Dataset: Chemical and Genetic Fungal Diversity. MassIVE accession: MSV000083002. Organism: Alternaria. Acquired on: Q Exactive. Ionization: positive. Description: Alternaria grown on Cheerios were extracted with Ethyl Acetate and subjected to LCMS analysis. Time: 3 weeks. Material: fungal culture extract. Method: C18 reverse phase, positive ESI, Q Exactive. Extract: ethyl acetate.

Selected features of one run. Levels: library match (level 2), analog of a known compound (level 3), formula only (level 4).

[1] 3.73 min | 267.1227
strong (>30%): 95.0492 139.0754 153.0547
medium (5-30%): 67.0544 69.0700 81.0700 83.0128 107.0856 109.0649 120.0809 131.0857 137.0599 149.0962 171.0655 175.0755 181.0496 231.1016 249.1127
Not annotated.

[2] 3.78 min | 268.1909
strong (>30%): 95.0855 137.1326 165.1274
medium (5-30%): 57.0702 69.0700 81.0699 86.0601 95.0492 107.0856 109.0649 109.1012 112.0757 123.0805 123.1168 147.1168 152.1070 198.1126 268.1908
The ion is C15H26NO3+.
Peaks:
- m/z 57.0702 C4H9+
- m/z 69.0700 C5H9+
- m/z 81.0699 C6H9+
- m/z 86.0601 C4H8NO+
- m/z 95.0492 C6H7O+
- m/z 95.0855 C7H11+
- m/z 107.0856 C8H11+
- m/z 109.0649 C7H9O+
- m/z 109.1012 C8H13+
- m/z 112.0757 C6H10NO+
- m/z 123.0805 C8H11O+
- m/z 137.1326 C10H17+
- m/z 152.1070 C9H14NO+
- m/z 165.1274 C11H17O+
- m/z 198.1126 C10H16NO3+
- m/z 268.1908 C15H26NO3+ precursor

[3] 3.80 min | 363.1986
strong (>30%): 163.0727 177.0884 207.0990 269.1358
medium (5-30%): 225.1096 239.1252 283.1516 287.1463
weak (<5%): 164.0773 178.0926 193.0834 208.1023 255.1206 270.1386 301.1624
Ion C13H27N6O6+, likely [M+H]+ of C13H26N6O6; structure open. Class: Organonitrogen compounds.
Chance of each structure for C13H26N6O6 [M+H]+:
- COCN(CO)c1nc(N(CO)COC)nc(N(COC)COC)n1 0.46
- COCN(COC)c1nc(N(CO)CO)nc(N(COC)COC)n1 0.23
- something else 0.31
Peaks:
- m/z 163.0727 C6H7N6+
- m/z 177.0884 C7H9N6+
- m/z 269.1358 C10H17N6O3+
- m/z 283.1516 C11H19N6O3+
- m/z 287.1463 C10H19N6O4+

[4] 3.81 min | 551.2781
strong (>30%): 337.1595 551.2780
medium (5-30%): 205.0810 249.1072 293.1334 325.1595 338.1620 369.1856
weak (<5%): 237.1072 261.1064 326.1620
No annotation.

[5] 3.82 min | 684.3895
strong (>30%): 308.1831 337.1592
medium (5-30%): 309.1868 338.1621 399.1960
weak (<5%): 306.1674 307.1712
Unassigned.

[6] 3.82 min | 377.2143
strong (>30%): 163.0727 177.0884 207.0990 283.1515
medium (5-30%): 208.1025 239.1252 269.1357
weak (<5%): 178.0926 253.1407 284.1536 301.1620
C14H28N6O6, [M+H]+, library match (level 2). SMILES COCN(CO)c1nc(N(COC)COC)nc(N(COC)COC)n1.
Peaks:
- m/z 163.0727 C6H7N6+
- m/z 177.0884 C7H9N6+
- m/z 207.0990 C8H11N6O+
- m/z 283.1515 C11H19N6O3+
- m/z 301.1620 C11H21N6O4+

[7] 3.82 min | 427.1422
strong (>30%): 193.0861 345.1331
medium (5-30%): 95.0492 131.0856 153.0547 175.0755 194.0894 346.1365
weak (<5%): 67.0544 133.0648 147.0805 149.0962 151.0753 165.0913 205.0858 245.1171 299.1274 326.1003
The ion is C20H27O8S+. Another ion of the same compound would help confirm this.
Peaks:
- m/z 95.0492 C6H7O+
- m/z 131.0856 C10H11+
- m/z 133.0648 C9H9O+
- m/z 149.0962 C10H13O+
- m/z 153.0547 C8H9O3+
- m/z 175.0755 C11H11O2+
- m/z 193.0861 C11H13O3+
- m/z 299.1274 C18H19O4+
- m/z 345.1331 C19H21O6+

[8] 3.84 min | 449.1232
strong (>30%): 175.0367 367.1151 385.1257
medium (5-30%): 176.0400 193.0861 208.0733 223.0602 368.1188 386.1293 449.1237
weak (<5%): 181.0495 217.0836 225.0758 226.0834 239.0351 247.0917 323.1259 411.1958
No confident match or formula.

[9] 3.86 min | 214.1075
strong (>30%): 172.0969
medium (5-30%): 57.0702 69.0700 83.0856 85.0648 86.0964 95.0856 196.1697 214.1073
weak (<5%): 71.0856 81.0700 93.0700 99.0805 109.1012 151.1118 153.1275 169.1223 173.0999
The ion is C10H16NO4+.
Peaks:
- m/z 57.0702 C4H9+
- m/z 69.0700 C5H9+
- m/z 71.0856 C5H11+
- m/z 83.0856 C6H11+
- m/z 85.0648 C5H9O+
- m/z 86.0964 C5H12N+
- m/z 95.0856 C7H11+
- m/z 99.0805 C6H11O+
- m/z 172.0969 C8H14NO3+
- m/z 214.1073 C10H16NO4+ precursor

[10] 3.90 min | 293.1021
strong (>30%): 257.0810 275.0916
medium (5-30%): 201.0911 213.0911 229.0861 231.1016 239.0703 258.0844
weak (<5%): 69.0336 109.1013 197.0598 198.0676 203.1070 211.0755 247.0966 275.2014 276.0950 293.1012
C15H16O6, [M+H]+: Altenuene or an isomer (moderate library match). COc1cc(O)c2c(c1)C1=CC(O)C(O)CC1(C)OC2=O. Class: Organoheterocyclic compounds / Benzopyrans.
Peaks:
- m/z 69.0336 C4H5O+
- m/z 197.0598 C13H9O2+
- m/z 201.0911 C13H13O2+
- m/z 203.1070 C13H15O2+
- m/z 211.0755 C14H11O2+
- m/z 213.0911 C14H13O2+
- m/z 229.0861 C14H13O3+
- m/z 231.1016 C14H15O3+
- m/z 239.0703 C15H11O3+
- m/z 257.0810 C15H13O4+
- m/z 275.0916 C15H15O5+
- m/z 293.1012 C15H17O6+ precursor

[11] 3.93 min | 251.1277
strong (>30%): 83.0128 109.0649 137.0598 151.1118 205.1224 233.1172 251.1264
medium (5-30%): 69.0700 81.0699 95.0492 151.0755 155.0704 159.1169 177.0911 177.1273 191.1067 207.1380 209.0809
The ion is C14H19O4+.
Peaks:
- m/z 69.0700 C5H9+
- m/z 81.0699 C6H9+
- m/z 83.0128 C4H3O2+
- m/z 95.0492 C6H7O+
- m/z 109.0649 C7H9O+
- m/z 137.0598 C8H9O2+
- m/z 151.0755 C9H11O2+
- m/z 151.1118 C10H15O+
- m/z 155.0704 C8H11O3+
- m/z 159.1169 C12H15+
- m/z 177.0911 C11H13O2+
- m/z 177.1273 C12H17O+
- m/z 191.1067 C12H15O2+
- m/z 205.1224 C13H17O2+
- m/z 207.1380 C13H19O2+
- m/z 209.0809 C11H13O4+
- m/z 233.1172 C14H17O3+
- m/z 251.1264 C14H19O4+ precursor

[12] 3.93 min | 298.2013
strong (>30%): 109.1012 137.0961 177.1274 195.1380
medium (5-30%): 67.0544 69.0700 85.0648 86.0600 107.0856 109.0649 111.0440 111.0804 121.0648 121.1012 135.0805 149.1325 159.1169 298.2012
The ion is C16H28NO4+.
Peaks:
- m/z 67.0544 C5H7+
- m/z 69.0700 C5H9+
- m/z 85.0648 C5H9O+
- m/z 86.0600 C4H8NO+
- m/z 107.0856 C8H11+
- m/z 109.0649 C7H9O+
- m/z 109.1012 C8H13+
- m/z 111.0440 C6H7O2+
- m/z 111.0804 C7H11O+
- m/z 121.0648 C8H9O+
- m/z 135.0805 C9H11O+
- m/z 137.0961 C9H13O+
- m/z 149.1325 C11H17+
- m/z 159.1169 C12H15+
- m/z 177.1274 C12H17O+
- m/z 195.1380 C12H19O2+
- m/z 298.2012 C16H28NO4+ precursor

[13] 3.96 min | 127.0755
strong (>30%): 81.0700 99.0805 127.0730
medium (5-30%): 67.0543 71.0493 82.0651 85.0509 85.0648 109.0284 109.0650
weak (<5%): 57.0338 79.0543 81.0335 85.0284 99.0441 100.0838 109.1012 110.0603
Unassigned.

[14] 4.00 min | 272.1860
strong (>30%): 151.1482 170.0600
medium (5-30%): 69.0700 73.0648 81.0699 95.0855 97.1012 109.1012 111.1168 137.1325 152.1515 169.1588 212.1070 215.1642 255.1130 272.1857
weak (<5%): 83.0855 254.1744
The ion is C14H26NO4+.
Peaks:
- m/z 69.0700 C5H9+
- m/z 73.0648 C4H9O+
- m/z 81.0699 C6H9+
- m/z 95.0855 C7H11+
- m/z 97.1012 C7H13+
- m/z 109.1012 C8H13+
- m/z 111.1168 C8H15+
- m/z 137.1325 C10H17+
- m/z 151.1482 C11H19+
- m/z 169.1588 C11H21O+
- m/z 215.1642 C12H23O3+
- m/z 272.1857 C14H26NO4+ precursor

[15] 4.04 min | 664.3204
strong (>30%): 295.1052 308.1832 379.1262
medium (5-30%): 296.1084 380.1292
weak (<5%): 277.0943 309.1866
No confident match or formula.

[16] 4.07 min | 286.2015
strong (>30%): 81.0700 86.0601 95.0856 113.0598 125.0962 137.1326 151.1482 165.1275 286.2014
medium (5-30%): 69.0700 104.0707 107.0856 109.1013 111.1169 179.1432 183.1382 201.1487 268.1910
The ion is C15H28NO4+.
Peaks:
- m/z 69.0700 C5H9+
- m/z 81.0700 C6H9+
- m/z 86.0601 C4H8NO+
- m/z 95.0856 C7H11+
- m/z 104.0707 C4H10NO2+
- m/z 107.0856 C8H11+
- m/z 109.1013 C8H13+
- m/z 111.1169 C8H15+
- m/z 113.0598 C6H9O2+
- m/z 125.0962 C8H13O+
- m/z 137.1326 C10H17+
- m/z 151.1482 C11H19+
- m/z 165.1275 C11H17O+
- m/z 179.1432 C12H19O+
- m/z 183.1382 C11H19O2+
- m/z 201.1487 C11H21O3+
- m/z 268.1910 C15H26NO3+
- m/z 286.2014 C15H28NO4+ precursor

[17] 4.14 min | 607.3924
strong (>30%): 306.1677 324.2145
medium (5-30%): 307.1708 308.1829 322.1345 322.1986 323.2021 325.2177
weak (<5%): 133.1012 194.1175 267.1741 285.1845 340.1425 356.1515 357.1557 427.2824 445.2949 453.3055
Unassigned.

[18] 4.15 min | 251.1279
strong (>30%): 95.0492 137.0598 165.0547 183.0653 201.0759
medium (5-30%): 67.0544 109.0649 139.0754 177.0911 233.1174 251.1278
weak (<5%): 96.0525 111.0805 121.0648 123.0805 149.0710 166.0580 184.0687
Ion C14H19O4+, likely [M+H]+ of C14H18O4; structure open.
Peaks:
- m/z 67.0544 C5H7+
- m/z 95.0492 C6H7O+
- m/z 109.0649 C7H9O+
- m/z 111.0805 C7H11O+
- m/z 121.0648 C8H9O+
- m/z 123.0805 C8H11O+
- m/z 137.0598 C8H9O2+
- m/z 139.0754 C8H11O2+
- m/z 165.0547 C9H9O3+
- m/z 177.0911 C11H13O2+
- m/z 183.0653 C9H11O4+
- m/z 233.1174 C14H17O3+
- m/z 251.1278 C14H19O4+ precursor

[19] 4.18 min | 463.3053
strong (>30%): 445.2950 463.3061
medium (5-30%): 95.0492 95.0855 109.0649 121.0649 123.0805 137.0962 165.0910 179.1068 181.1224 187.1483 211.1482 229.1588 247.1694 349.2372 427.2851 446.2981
The ion is C27H43O6+.
Peaks:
- m/z 95.0492 C6H7O+
- m/z 95.0855 C7H11+
- m/z 109.0649 C7H9O+
- m/z 121.0649 C8H9O+
- m/z 123.0805 C8H11O+
- m/z 137.0962 C9H13O+
- m/z 165.0910 C10H13O2+
- m/z 179.1068 C11H15O2+
- m/z 181.1224 C11H17O2+
- m/z 187.1483 C14H19+
- m/z 211.1482 C16H19+
- m/z 229.1588 C16H21O+
- m/z 247.1694 C16H23O2+
- m/z 349.2372 C21H33O4+
- m/z 427.2851 C27H39O4+
- m/z 445.2950 C27H41O5+
- m/z 463.3061 C27H43O6+ precursor

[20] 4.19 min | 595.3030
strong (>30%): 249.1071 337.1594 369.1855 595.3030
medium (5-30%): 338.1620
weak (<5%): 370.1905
Unknown.

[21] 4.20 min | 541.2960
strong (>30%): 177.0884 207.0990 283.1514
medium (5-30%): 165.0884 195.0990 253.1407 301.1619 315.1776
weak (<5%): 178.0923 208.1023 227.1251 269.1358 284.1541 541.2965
Unassigned.

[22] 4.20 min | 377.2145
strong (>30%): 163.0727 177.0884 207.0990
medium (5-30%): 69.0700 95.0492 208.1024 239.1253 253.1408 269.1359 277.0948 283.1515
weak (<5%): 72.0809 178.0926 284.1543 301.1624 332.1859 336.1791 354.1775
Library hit: COCN(CO)c1nc(N(COC)COC)nc(N(COC)COC)n1; C14H28N6O6; [M+H]+.
Peaks:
- m/z 95.0492 C6H7O+
- m/z 163.0727 C6H7N6+
- m/z 177.0884 C7H9N6+
- m/z 207.0990 C8H11N6O+
- m/z 283.1515 C11H19N6O3+
- m/z 301.1624 C11H21N6O4+

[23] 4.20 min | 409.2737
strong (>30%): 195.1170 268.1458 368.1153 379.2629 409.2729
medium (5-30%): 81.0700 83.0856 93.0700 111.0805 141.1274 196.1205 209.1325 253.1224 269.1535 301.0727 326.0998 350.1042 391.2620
The ion is C27H37O3+.
Peaks:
- m/z 81.0700 C6H9+
- m/z 83.0856 C6H11+
- m/z 93.0700 C7H9+
- m/z 111.0805 C7H11O+
- m/z 141.1274 C9H17O+
- m/z 195.1170 C15H15+
- m/z 209.1325 C16H17+
- m/z 253.1224 C17H17O2+
- m/z 268.1458 C18H20O2+•
- m/z 269.1535 C18H21O2+
- m/z 379.2629 C26H35O2+
- m/z 391.2620 C27H35O2+
- m/z 409.2729 C27H37O3+ precursor

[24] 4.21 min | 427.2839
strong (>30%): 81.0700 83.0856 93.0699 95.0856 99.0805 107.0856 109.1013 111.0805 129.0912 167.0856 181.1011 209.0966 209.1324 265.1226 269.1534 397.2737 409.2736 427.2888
Not annotated.

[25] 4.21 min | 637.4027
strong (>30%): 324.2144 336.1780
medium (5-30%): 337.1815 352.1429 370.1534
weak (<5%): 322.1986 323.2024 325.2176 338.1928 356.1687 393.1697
No confident match or formula.

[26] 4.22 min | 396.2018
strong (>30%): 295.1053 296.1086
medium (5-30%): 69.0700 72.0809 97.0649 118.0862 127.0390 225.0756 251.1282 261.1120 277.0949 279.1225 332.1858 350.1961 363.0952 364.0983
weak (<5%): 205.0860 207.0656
Ion C20H30NO7+, likely [M+H]+ of C20H29NO7; structure open.
Peaks:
- m/z 69.0700 C5H9+
- m/z 72.0809 C4H10N+
- m/z 97.0649 C6H9O+
- m/z 118.0862 C5H12NO2+
- m/z 127.0390 C6H7O3+
- m/z 205.0860 C12H13O3+
- m/z 207.0656 C11H11O4+
- m/z 225.0756 C11H13O5+
- m/z 251.1282 C14H19O4+
- m/z 261.1120 C15H17O4+
- m/z 279.1225 C15H19O5+
- m/z 295.1053 C14H17NO6+•
- m/z 332.1858 C19H26NO4+
- m/z 350.1961 C19H28NO5+

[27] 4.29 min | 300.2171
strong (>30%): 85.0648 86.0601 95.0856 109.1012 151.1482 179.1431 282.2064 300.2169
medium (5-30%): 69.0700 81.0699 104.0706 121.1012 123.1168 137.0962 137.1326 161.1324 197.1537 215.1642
The ion is C16H30NO4+.
Peaks:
- m/z 69.0700 C5H9+
- m/z 81.0699 C6H9+
- m/z 85.0648 C5H9O+
- m/z 86.0601 C4H8NO+
- m/z 95.0856 C7H11+
- m/z 104.0706 C4H10NO2+
- m/z 109.1012 C8H13+
- m/z 137.0962 C9H13O+
- m/z 137.1326 C10H17+
- m/z 151.1482 C11H19+
- m/z 161.1324 C12H17+
- m/z 179.1431 C12H19O+
- m/z 197.1537 C12H21O2+
- m/z 215.1642 C12H23O3+
- m/z 282.2064 C16H28NO3+
- m/z 300.2169 C16H30NO4+ precursor

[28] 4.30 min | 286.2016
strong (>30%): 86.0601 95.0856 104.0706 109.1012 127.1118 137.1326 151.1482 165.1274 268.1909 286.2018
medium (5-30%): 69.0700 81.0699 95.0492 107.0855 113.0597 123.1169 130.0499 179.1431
The ion is C15H28NO4+.
Peaks:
- m/z 69.0700 C5H9+
- m/z 81.0699 C6H9+
- m/z 86.0601 C4H8NO+
- m/z 95.0492 C6H7O+
- m/z 95.0856 C7H11+
- m/z 104.0706 C4H10NO2+
- m/z 107.0855 C8H11+
- m/z 109.1012 C8H13+
- m/z 113.0597 C6H9O2+
- m/z 127.1118 C8H15O+
- m/z 130.0499 C5H8NO3+
- m/z 137.1326 C10H17+
- m/z 151.1482 C11H19+
- m/z 165.1274 C11H17O+
- m/z 179.1431 C12H19O+
- m/z 268.1909 C15H26NO3+
- m/z 286.2018 C15H28NO4+ precursor

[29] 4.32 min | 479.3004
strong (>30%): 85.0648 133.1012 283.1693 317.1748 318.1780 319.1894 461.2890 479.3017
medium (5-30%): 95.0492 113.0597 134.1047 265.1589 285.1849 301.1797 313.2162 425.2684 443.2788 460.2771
Ion C27H43O7+, likely [M+H]+ of C27H42O7; structure open.
Peaks:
- m/z 85.0648 C5H9O+
- m/z 95.0492 C6H7O+
- m/z 113.0597 C6H9O2+
- m/z 285.1849 C19H25O2+
- m/z 301.1797 C19H25O3+
- m/z 313.2162 C21H29O2+
- m/z 317.1748 C19H25O4+
- m/z 319.1894 C19H27O4+
- m/z 425.2684 C27H37O4+
- m/z 443.2788 C27H39O5+
- m/z 461.2890 C27H41O6+
- m/z 479.3017 C27H43O7+ precursor
